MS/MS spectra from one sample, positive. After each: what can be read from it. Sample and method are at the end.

{"id": 1, "precMz": 159.0763, "z": "1+", "msms": [[56.9653,0.087],[57.0340,0.124,"C3H5O+"],[58.0656,0.264,"C3H8N+"],[70.0655,1.000,"C4H8N+ (C2H3NO3 lost)"],[72.9375,0.087],[86.0967,0.106],[98.0601,0.173,"C5H8NO+ (CH3NO2 lost)"],[101.0598,0.104,"C5H9O2+ (CH2N2O lost)"],[113.0710,0.684,"C5H9N2O+ (CH2O2 lost)"],[113.9641,0.079],[114.0549,0.202,"C5H8NO2+ (CH3NO lost)"],[114.0915,0.076],[115.0866,0.114,"C5H11N2O+ (CO2 lost)"],[159.0766,0.249,"C6H11N2O3+ (precursor)"]]}
Annotation: Ion C6H11N2O3+, likely [M+H]+ of C6H10N2O3; structure open. (p = 0.82). RT 0.3 min.

{"id": 2, "precMz": 366.1777, "z": "1+", "msms": [[70.0656,0.142,"C4H8N+"],[84.0449,0.035],[110.0715,0.493,"C5H8N3+"],[127.0867,0.113,"C6H11N2O+"],[129.1018,0.040,"C6H13N2O+"],[155.0817,0.107,"C7H11N2O2+"],[166.0617,0.036],[176.0821,0.427,"C9H10N3O+"],[204.0770,0.145,"C10H10N3O2+"],[221.1038,1.000,"C10H13N4O2+"],[249.0986,0.978,"C11H13N4O3+"],[250.1018,0.098],[267.1094,0.091,"C11H15N4O4+ (C5H9NO lost)"],[366.1777,0.332,"C16H24N5O5+ (precursor)"]]}
Annotation: The ion is C16H24N5O5+. (p = 0.98). RT 0.6 min.
Possible structures (probability): 14% CC(C)C(NC(=O)C(Cc1cnc[nH]1)NC(=O)C(N)CCC(=O)O)C(=O)O as [M+H-H2O]+ | 12% CC(C)C(NC(=O)C(Cc1cnc[nH]1)NC(=O)C1CCC(=O)N1)C(=O)O as [M+H]+ (in silico) | 74% none of these

{"id": 3, "precMz": 162.0914, "z": "1+", "msms": [[80.9452,0.035],[84.9598,0.186],[91.0544,0.035],[102.9704,0.029],[105.0701,0.023],[116.9665,0.116],[119.0854,0.022],[120.0809,1.000,"C8H10N+ (C2H2O lost)"],[121.0851,0.025],[133.1022,0.021],[138.9861,0.022],[139.9822,0.304],[162.0909,0.033,"C10H12NO+ (precursor)"]]}
Annotation: The ion is C10H12NO+. (p = 1.00). RT 1.7 min.

{"id": 4, "precMz": 205.1312, "z": "1+", "msms": [[71.0865,0.019],[77.8732,0.021],[84.9599,0.147],[148.8992,0.024],[178.1204,0.659,"C9H17NNaO+ (HCN lost)"],[196.1299,0.026],[205.1314,1.000,"C10H18N2NaO+ (precursor)"]]}
Annotation: The ion is C10H18N2NaO+. (p = 0.94). RT 3.4 min.

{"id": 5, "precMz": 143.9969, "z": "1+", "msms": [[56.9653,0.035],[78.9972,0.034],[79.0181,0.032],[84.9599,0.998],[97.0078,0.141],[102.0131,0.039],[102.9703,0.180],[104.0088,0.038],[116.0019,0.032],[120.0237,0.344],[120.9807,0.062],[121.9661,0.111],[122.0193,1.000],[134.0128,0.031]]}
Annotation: No confident match or formula. RT 4.0 min.

{"id": 6, "precMz": 251.2005, "z": "1+", "msms": [[67.0546,0.426,"C5H7+"],[69.0703,0.251,"C5H9+"],[81.0701,0.904,"C6H9+"],[93.0700,0.320,"C7H9+"],[95.0855,0.959,"C7H11+"],[107.0857,0.279,"C8H11+"],[109.1012,0.623,"C8H13+"],[121.1012,0.359,"C9H13+"],[133.1015,0.121,"C10H13+"],[135.1169,0.260,"C10H15+"],[175.1491,0.126,"C13H19+ (C3H8O2 lost)"],[193.1592,0.323,"C13H21O+ (C3H6O lost)"],[233.1909,0.239,"C16H25O+ (H2O lost)"],[251.2011,1.000,"C16H27O2+ (precursor)"]]}
Annotation: The ion is C16H27O2+. (p = 1.00). RT 4.9 min.

{"id": 7, "precMz": 353.1600, "z": "1+", "msms": [[75.0444,0.055,"C3H7O2+"],[81.0338,0.066,"C5H5O+"],[85.0285,0.224,"C4H5O2+"],[97.0286,0.038,"C5H5O2+"],[99.0440,0.321,"C5H7O2+"],[109.0283,0.116,"C6H5O2+"],[127.0390,0.133,"C6H7O3+"],[141.0547,0.264,"C7H9O3+"],[155.0705,0.188,"C8H11O3+"],[159.0656,0.064,"C7H11O4+"],[353.1577,1.000,"C18H25O7+ (precursor)"]]}
Annotation: C18H25O7+ fits the precursor and fragments; [M+H]+ of C18H24O7. Structure not assigned. RT 4.9 min.

{"id": 8, "precMz": 135.0439, "z": "1+", "msms": [[71.9044,0.076],[74.9379,0.066],[76.9330,0.142],[79.0545,0.531,"C6H7+ (C2O2 lost)"],[81.9142,0.067],[91.0544,0.143,"C7H7+ (CO2 lost)"],[93.0700,0.094],[94.9000,0.121],[105.0695,0.111],[107.0494,0.674,"C7H7O+ (CO lost)"],[107.0856,0.612],[109.0758,0.104],[117.9595,0.078],[135.0444,1.000,"C8H7O2+ (precursor)"]]}
Annotation: The ion is C8H7O2+. (p = 1.00). RT 5.1 min.

{"id": 9, "precMz": 602.3022, "z": "1+", "msms": [[81.0337,0.243,"C5H5O+"],[87.0442,0.065,"C4H7O2+"],[95.0491,0.193,"C6H7O+"],[99.0442,0.202,"C5H7O2+"],[109.0283,0.051,"C6H5O2+"],[125.0597,0.100,"C7H9O2+"],[127.0753,0.074,"C7H11O2+"],[141.0549,0.102,"C7H9O3+"],[155.0703,1.000,"C8H11O3+"],[173.0806,0.109,"C8H13O4+"],[194.9356,0.053],[257.0249,0.053],[296.1609,0.052],[439.1315,0.051]]}
Annotation: Ion C25H48NO15+, likely [M+NH4]+ of C25H44O15; structure open. (p = 0.87). RT 5.8 min.

{"id": 10, "precMz": 498.3578, "z": "1+", "msms": [[52.9836,0.056],[57.0592,0.049],[57.0704,0.062,"C4H9+"],[104.9845,0.062],[107.0492,1.000,"C7H7O+"],[163.1121,0.503,"C11H15O+"],[191.1071,0.142,"C12H15O2+"],[199.8973,0.071],[219.1746,0.275,"C15H23O+"],[229.0861,0.090,"C14H13O3+"],[247.1698,0.352,"C16H23O2+"],[285.1493,0.363,"C18H21O3+"],[341.2124,0.105,"C22H29O3+"]]}
Annotation: The ion is C31H48NO4+. (p = 0.98). RT 8.9 min.

{"id": 11, "precMz": 663.4543, "z": "1+", "msms": [[57.0704,0.198,"C4H9+"],[139.1602,0.029],[279.2090,0.033],[327.0771,0.224,"C18H16O4P+"],[328.0834,0.044],[378.2608,0.034],[383.1404,0.467,"C22H24O4P+"],[400.7128,0.032],[439.2033,0.752,"C26H32O4P+"],[495.2662,1.000,"C30H40O4P+"],[496.2690,0.145],[551.3279,0.387,"C34H48O4P+"],[552.3279,0.060],[607.3922,0.155,"C38H56O4P+ (C4H8 lost)"]]}
Annotation: The ion is C42H64O4P+. (p = 0.95). RT 10.6 min.

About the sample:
Organism: Homo sapiens
Mass spectrometer: Q Exactive
This injection: material: saliva; time: 10:00 h; extract: 80% methanol
Study: SEED - Saliva Dataset
Tags: saliva, human, SEED
